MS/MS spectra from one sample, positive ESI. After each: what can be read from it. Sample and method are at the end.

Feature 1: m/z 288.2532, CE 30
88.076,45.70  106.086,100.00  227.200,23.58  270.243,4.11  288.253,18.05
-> Neutral formula C16H33NO3 ([M+H]+); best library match Lauryl diethanolamide, SMILES CCCCCCCCCCCC(=O)N(CCO)CCO. The spectrum does not place double bonds or branches. (Lipids and lipid-like molecules / Fatty Acyls). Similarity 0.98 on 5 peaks. Eluted at 1575 s.
Peaks:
  288.253 C16H34NO3+ (precursor)
  270.243 C16H32NO2+ loss of H2O
  227.200 C14H27O2+ loss of C2H7NO
  106.086 C4H12NO2+ loss of C12H22O
  88.076 C4H10NO+

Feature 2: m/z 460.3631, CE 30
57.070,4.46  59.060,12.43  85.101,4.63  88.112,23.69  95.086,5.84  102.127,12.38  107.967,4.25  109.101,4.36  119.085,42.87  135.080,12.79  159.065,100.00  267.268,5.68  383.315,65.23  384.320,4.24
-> The ion is C25H50NO6+. Class: Glycerolipids. Confidence 0.99. Eluted at 1576 s.
Peaks:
  383.315 C23H43O4+ loss of C2H7NO2
  267.268 C18H35O+ loss of C7H15NO5
  159.065 C7H11O4+
  135.080 C9H11O+
  119.085 C9H11+
  109.101 C8H13+
  95.086 C7H11+
  85.101 C6H13+
  57.070 C4H9+

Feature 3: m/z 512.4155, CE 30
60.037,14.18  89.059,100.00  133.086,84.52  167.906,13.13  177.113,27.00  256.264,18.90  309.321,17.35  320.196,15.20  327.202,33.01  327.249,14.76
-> Ion C26H58NO8+, likely [M+NH4]+ of C26H54O8; structure open. Class: Organooxygen compounds. Confidence 0.93. Eluted at 1576 s.
Peaks:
  177.113 C8H17O4+
  133.086 C6H13O3+
  89.059 C4H9O2+
Possible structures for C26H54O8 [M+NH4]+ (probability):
  Dodecylheptaglycol, CCCCCCCCCCCCOCCOCCOCCOCCOCCOCCOCCO, p=0.30
  CCCCCCCCCCC(C)OCCOCCOCCOCCOCCOCCOCCO (in silico), p=0.05
  not listed, p=0.65

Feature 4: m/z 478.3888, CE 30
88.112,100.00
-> The ion is C29H52NO4+. Class: Steroids and steroid derivatives. Confidence 0.91. Eluted at 1577 s.
Peaks:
  88.112 C5H14N+

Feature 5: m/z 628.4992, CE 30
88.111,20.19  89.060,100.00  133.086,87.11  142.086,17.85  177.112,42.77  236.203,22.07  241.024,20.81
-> The ion is C32H70NO10+. Confidence 0.96. Eluted at 1577 s.
Peaks:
  177.112 C8H17O4+
  133.086 C6H13O3+
  89.060 C4H9O2+

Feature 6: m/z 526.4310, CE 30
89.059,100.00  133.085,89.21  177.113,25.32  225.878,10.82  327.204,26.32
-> Ion C27H60NO8+, likely [M+NH4]+ of C27H56O8; structure open. Confidence 0.98. Eluted at 1578 s.
Possible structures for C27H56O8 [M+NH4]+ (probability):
  CCCCCCCCCCCCCOCCOCCOCCOCCOCCOCCOCCO, p=0.19
  CCCCCCCCCCCC(C)OCCOCCOCCOCCOCCOCCOCCO (in silico), p=0.10
  not listed, p=0.71

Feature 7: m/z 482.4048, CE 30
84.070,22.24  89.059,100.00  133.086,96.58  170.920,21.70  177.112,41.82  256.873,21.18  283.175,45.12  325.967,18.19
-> Ion C25H56NO7+, likely [M+NH4]+ of C25H52O7; structure open. Class: Organooxygen compounds. Confidence 0.91. Eluted at 1578 s.
Peaks:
  283.175 C12H27O7+ loss of C13H29N
Possible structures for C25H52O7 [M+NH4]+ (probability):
  CCCCCCCCCCCCCOCCOCCOCCOCCOCCOCCO, p=0.28
  CCCCCCCCCCCC(C)OCCOCCOCCOCCOCCOCCO (in silico), p=0.06
  not listed, p=0.66

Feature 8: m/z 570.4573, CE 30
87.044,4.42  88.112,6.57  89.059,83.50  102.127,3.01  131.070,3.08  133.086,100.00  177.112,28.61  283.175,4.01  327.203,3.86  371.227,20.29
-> Ion C29H64NO9+, likely [M+NH4]+ of C29H60O9; structure open. Class: Organooxygen compounds. Confidence 0.96. Eluted at 1578 s.
Peaks:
  371.227 C16H35O9+ loss of C13H29N
  283.175 C12H27O7+
  177.112 C8H17O4+
  133.086 C6H13O3+
  89.059 C4H9O2+
  87.044 C4H7O2+
Possible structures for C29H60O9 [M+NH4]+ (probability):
  CCCCCCCCCCCC(C)OCCOCCOCCOCCOCCOCCOCCOCCO, p=0.26
  CCCCCCCCCCCCCOCCOCCOCCOCCOCCOCCOCCOCCO, p=0.14
  CCCCCCCCCCC(CC)OCCOCCOCCOCCOCCOCCOCCOCCO (in silico), p=0.04
  CCCCCCC(CCCCCC)OCCOCCOCCOCCOCCOCCOCCOCCO (in silico), p=0.03
  not listed, p=0.53

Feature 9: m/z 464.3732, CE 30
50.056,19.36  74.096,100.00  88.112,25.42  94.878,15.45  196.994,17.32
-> The ion is C28H50NO4+. Confidence 0.91. Eluted at 1578 s.
Peaks:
  88.112 C5H14N+
  74.096 C4H12N+

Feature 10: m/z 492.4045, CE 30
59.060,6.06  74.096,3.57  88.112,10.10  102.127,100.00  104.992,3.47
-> Ion formula probably C30H54NO4+. Confidence 0.65. Eluted at 1579 s.
Peaks:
  102.127 C6H16N+
  88.112 C5H14N+

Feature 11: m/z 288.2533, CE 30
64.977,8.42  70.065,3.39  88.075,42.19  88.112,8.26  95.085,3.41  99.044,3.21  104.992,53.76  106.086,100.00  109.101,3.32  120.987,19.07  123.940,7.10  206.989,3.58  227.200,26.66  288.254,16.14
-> [M+H]+ of C16H33NO3: Lauryl diethanolamide, CCCCCCCCCCCC(=O)N(CCO)CCO, or an isomer much like it. Class: Fatty Acyls. Confidence 0.91. Eluted at 1580 s.
Peaks:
  288.254 C16H34NO3+ (precursor)
  227.200 C14H27O2+ loss of C2H7NO
  106.086 C4H12NO2+ loss of C12H22O
  88.112 C5H14N+
  88.075 C4H10NO+
Possible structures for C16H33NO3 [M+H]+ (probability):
  Lauryl diethanolamide, CCCCCCCCCCCC(=O)N(CCO)CCO, p=0.15
  not listed, p=0.85

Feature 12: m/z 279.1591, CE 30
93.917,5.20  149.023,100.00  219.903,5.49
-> The ion is C16H23O4+. Class: Benzene and substituted derivatives. Confidence 0.96. Eluted at 1583 s.
Peaks:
  149.023 C8H5O3+ loss of C8H18O
Possible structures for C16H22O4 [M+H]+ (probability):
  Dibutyl phthalate, CCCCOC(=O)c1ccccc1C(=O)OCCCC, p=0.26
  Diisobutyl phthalate, CC(C)COC(=O)c1ccccc1C(=O)OCC(C)C, p=0.07
  Octyl hydrogen phthalate, CCCCCCCCOC(=O)c1ccccc1C(=O)O, p=0.05
  not listed, p=0.62

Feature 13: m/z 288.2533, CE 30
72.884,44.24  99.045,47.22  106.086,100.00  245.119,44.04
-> The ion is C16H34NO3+. Confidence 1.00. Eluted at 1588 s.
Peaks:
  106.086 C4H12NO2+ loss of C12H22O
  99.045 C5H7O2+ loss of C11H27NO
Possible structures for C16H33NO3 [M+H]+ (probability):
  Lauryl diethanolamide, CCCCCCCCCCCC(=O)N(CCO)CCO, p=0.26
  not listed, p=0.74

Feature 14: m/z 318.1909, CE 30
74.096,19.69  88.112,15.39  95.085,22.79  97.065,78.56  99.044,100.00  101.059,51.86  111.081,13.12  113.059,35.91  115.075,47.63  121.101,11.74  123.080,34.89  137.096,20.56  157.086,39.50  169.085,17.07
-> Ion C15H28NO6+, likely [M+NH4]+ of C15H24O6; structure open. Confidence 0.91. Eluted at 1592 s.
Peaks:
  169.085 C9H13O3+ loss of C6H15NO3
  157.086 C8H13O3+ loss of C7H15NO3
  137.096 C9H13O+ loss of C6H15NO5
  123.080 C8H11O+ loss of C7H17NO5
  121.101 C9H13+ loss of C6H15NO6
  115.075 C6H11O2+
  113.059 C6H9O2+
  111.081 C7H11O+
  101.059 C5H9O2+
  99.044 C5H7O2+
  97.065 C6H9O+
  95.085 C7H11+

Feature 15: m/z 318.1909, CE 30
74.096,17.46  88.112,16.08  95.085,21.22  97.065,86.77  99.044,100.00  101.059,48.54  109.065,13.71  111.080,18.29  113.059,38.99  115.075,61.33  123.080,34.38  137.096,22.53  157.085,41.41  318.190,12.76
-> The ion is C15H28NO6+. Confidence 0.94. Eluted at 1598 s.
Peaks:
  318.190 C15H28NO6+ (precursor)
  157.085 C8H13O3+ loss of C7H15NO3
  137.096 C9H13O+ loss of C6H15NO5
  123.080 C8H11O+ loss of C7H17NO5
  115.075 C6H11O2+
  113.059 C6H9O2+
  111.080 C7H11O+
  109.065 C7H9O+
  101.059 C5H9O2+
  99.044 C5H7O2+
  97.065 C6H9O+
  95.085 C7H11+

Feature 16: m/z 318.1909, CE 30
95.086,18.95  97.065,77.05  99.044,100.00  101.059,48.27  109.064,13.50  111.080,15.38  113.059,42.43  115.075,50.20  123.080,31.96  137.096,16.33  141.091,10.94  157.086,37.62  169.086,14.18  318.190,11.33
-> The ion is C15H28NO6+. Confidence 0.94. Eluted at 1604 s.
Peaks:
  318.190 C15H28NO6+ (precursor)
  169.086 C9H13O3+ loss of C6H15NO3
  157.086 C8H13O3+ loss of C7H15NO3
  141.091 C8H13O2+ loss of C7H15NO4
  137.096 C9H13O+ loss of C6H15NO5
  123.080 C8H11O+ loss of C7H17NO5
  115.075 C6H11O2+
  113.059 C6H9O2+
  111.080 C7H11O+
  109.064 C7H9O+
  101.059 C5H9O2+
  99.044 C5H7O2+
  97.065 C6H9O+
  95.086 C7H11+

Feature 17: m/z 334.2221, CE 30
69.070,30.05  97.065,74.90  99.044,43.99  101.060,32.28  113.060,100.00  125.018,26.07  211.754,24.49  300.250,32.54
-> Ion formula probably C16H32NO6+. Confidence 0.77. Eluted at 1604 s.
Peaks:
  113.060 C6H9O2+
  101.060 C5H9O2+
  99.044 C5H7O2+
  97.065 C6H9O+
  69.070 C5H9+

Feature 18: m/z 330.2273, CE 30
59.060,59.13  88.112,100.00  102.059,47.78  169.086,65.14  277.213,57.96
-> The ion is C17H32NO5+. Confidence 0.92. Eluted at 1607 s.
Peaks:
  169.086 C9H13O3+ loss of C8H19NO2
  88.112 C5H14N+

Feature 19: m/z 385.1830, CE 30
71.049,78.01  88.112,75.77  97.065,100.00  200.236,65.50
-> Ion C17H30NaO8+, likely [M+Na]+ of C17H30O8; structure open. This ion alone may not settle the call. Confidence 0.90. Eluted at 1609 s.
Peaks:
  97.065 C6H9O+
  71.049 C4H7O+

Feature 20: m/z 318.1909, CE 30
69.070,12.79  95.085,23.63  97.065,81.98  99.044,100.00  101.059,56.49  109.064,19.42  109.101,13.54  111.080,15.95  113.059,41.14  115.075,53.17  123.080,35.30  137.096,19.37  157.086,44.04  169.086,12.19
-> The ion is C15H28NO6+. Confidence 0.94. Eluted at 1610 s.
Peaks:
  169.086 C9H13O3+ loss of C6H15NO3
  157.086 C8H13O3+ loss of C7H15NO3
  137.096 C9H13O+ loss of C6H15NO5
  123.080 C8H11O+ loss of C7H17NO5
  115.075 C6H11O2+
  113.059 C6H9O2+
  111.080 C7H11O+
  109.101 C8H13+
  109.064 C7H9O+
  101.059 C5H9O2+
  99.044 C5H7O2+
  97.065 C6H9O+
  95.085 C7H11+
  69.070 C5H9+

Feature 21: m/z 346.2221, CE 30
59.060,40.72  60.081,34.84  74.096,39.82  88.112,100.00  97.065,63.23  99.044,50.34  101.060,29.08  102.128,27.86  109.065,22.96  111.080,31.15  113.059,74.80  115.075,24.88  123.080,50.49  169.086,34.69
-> Ion formula probably C17H32NO6+. This ion alone may not settle the call. Confidence 0.80. Eluted at 1612 s.
Peaks:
  169.086 C9H13O3+ loss of C8H19NO3
  123.080 C8H11O+
  115.075 C6H11O2+
  113.059 C6H9O2+
  111.080 C7H11O+
  109.065 C7H9O+
  102.128 C6H16N+
  101.060 C5H9O2+
  99.044 C5H7O2+
  97.065 C6H9O+
  88.112 C5H14N+
  74.096 C4H12N+
  60.081 C3H10N+

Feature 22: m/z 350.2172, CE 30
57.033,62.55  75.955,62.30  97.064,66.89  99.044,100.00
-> The ion is C16H32NO7+. Confidence 0.92. Eluted at 1615 s.
Peaks:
  99.044 C5H7O2+
  97.064 C6H9O+
  57.033 C3H5O+

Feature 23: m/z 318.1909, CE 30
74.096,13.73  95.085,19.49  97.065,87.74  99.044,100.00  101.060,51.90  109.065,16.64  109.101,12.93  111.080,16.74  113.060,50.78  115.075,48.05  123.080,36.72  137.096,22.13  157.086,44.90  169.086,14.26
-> The ion is C15H28NO6+. Confidence 0.94. Eluted at 1616 s.
Peaks:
  169.086 C9H13O3+ loss of C6H15NO3
  157.086 C8H13O3+ loss of C7H15NO3
  137.096 C9H13O+ loss of C6H15NO5
  123.080 C8H11O+ loss of C7H17NO5
  115.075 C6H11O2+
  113.060 C6H9O2+
  111.080 C7H11O+
  109.101 C8H13+
  109.065 C7H9O+
  101.060 C5H9O2+
  99.044 C5H7O2+
  97.065 C6H9O+
  95.085 C7H11+

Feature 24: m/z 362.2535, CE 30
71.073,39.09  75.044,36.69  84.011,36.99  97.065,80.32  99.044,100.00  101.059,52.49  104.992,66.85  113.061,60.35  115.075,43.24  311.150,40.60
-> The ion is C18H36NO6+. Confidence 0.92. Eluted at 1617 s.
Peaks:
  115.075 C6H11O2+
  101.059 C5H9O2+
  99.044 C5H7O2+
  97.065 C6H9O+
  75.044 C3H7O2+

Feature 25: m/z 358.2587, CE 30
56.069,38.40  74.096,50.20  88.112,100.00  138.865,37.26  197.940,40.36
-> The ion is C19H36NO5+. Confidence 0.90. Eluted at 1619 s.
Peaks:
  88.112 C5H14N+
  74.096 C4H12N+

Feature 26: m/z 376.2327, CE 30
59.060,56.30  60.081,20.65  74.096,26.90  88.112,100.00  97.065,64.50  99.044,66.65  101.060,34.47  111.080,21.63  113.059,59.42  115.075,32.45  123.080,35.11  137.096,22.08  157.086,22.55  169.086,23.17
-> Ion formula probably C18H34NO7+. Confidence 0.65. Eluted at 1619 s.
Peaks:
  169.086 C9H13O3+
  157.086 C8H13O3+
  137.096 C9H13O+
  123.080 C8H11O+
  115.075 C6H11O2+
  113.059 C6H9O2+
  111.080 C7H11O+
  101.060 C5H9O2+
  99.044 C5H7O2+
  97.065 C6H9O+

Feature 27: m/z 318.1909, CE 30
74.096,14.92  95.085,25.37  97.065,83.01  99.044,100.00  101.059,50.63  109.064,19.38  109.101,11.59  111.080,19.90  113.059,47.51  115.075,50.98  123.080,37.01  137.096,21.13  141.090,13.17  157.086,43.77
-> The ion is C15H28NO6+. Confidence 0.94. Eluted at 1622 s.
Peaks:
  157.086 C8H13O3+ loss of C7H15NO3
  141.090 C8H13O2+ loss of C7H15NO4
  137.096 C9H13O+ loss of C6H15NO5
  123.080 C8H11O+ loss of C7H17NO5
  115.075 C6H11O2+
  113.059 C6H9O2+
  111.080 C7H11O+
  109.101 C8H13+
  109.064 C7H9O+
  101.059 C5H9O2+
  99.044 C5H7O2+
  97.065 C6H9O+
  95.085 C7H11+

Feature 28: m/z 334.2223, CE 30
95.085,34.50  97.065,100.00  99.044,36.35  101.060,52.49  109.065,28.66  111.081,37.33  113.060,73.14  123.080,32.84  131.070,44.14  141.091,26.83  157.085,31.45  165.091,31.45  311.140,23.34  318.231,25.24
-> The ion is C16H32NO6+. Confidence 0.96. Eluted at 1622 s.
Peaks:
  165.091 C10H13O2+ loss of C6H19NO4
  157.085 C8H13O3+ loss of C8H19NO3
  141.091 C8H13O2+ loss of C8H19NO4
  131.070 C6H11O3+
  123.080 C8H11O+
  113.060 C6H9O2+
  111.081 C7H11O+
  109.065 C7H9O+
  101.060 C5H9O2+
  99.044 C5H7O2+
  97.065 C6H9O+
  95.085 C7H11+

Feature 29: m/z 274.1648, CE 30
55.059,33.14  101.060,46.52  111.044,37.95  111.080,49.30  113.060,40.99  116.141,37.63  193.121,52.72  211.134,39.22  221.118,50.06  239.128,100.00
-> Ion C13H24NO5+, likely [M+NH4]+ of C13H20O5; structure open. Confidence 0.94. Eluted at 1623 s.
Peaks:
  239.128 C13H19O4+ loss of H2O + NH3
  193.121 C12H17O2+ loss of CH7NO3
  113.060 C6H9O2+ loss of C7H15NO3
  111.080 C7H11O+ loss of C6H13NO4
  111.044 C6H7O2+ loss of C7H17NO3
  101.060 C5H9O2+ loss of C8H15NO3
Possible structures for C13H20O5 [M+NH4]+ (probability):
  CC1CC(C)(C2OC(=O)C(C)C(O)C2C)OC1=O, p=0.19
  CC(=O)C1(C)CC2(O)CC(C)(C(C)=O)OC2(C)O1, p=0.08
  not listed, p=0.73

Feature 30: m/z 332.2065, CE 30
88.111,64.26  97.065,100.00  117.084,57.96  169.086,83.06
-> The ion is C16H30NO6+. Confidence 0.91. Eluted at 1624 s.
Peaks:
  169.086 C9H13O3+ loss of C7H17NO3
  97.065 C6H9O+
  88.111 C5H14N+

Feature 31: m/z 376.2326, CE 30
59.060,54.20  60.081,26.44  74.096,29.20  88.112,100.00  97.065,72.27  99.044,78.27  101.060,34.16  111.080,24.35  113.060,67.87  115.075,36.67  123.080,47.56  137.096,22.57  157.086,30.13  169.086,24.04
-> Ion formula probably C18H34NO7+. Confidence 0.65. Eluted at 1626 s.
Peaks:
  169.086 C9H13O3+
  157.086 C8H13O3+
  137.096 C9H13O+
  123.080 C8H11O+
  115.075 C6H11O2+
  113.060 C6H9O2+
  111.080 C7H11O+
  101.060 C5H9O2+
  99.044 C5H7O2+
  97.065 C6H9O+

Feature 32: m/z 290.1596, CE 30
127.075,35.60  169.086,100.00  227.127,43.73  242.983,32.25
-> The ion is C13H24NO6+. Confidence 0.96. Eluted at 1626 s.
Peaks:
  227.127 C12H19O4+ loss of CH5NO2
  169.086 C9H13O3+ loss of C4H11NO3
  127.075 C7H11O2+ loss of C6H13NO4

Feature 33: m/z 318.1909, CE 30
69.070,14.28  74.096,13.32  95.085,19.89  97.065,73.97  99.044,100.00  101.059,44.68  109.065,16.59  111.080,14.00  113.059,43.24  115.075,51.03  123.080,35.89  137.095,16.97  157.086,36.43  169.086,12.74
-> The ion is C15H28NO6+. Confidence 0.94. Eluted at 1629 s.
Peaks:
  169.086 C9H13O3+ loss of C6H15NO3
  157.086 C8H13O3+ loss of C7H15NO3
  137.095 C9H13O+ loss of C6H15NO5
  123.080 C8H11O+ loss of C7H17NO5
  115.075 C6H11O2+
  113.059 C6H9O2+
  111.080 C7H11O+
  109.065 C7H9O+
  101.059 C5H9O2+
  99.044 C5H7O2+
  97.065 C6H9O+
  95.085 C7H11+
  69.070 C5H9+

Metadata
Acquired on: Thermo Orbitrap ID-X Tribrid
Method: positive mode lipidomics, C18
Run type: pooled QC
Sample metadata: material: Worms; chromatography: Reversed phase; Thermo Accucore Vanquish C18+ UHPLC (100 x 2.1mm, 1.5um)
Data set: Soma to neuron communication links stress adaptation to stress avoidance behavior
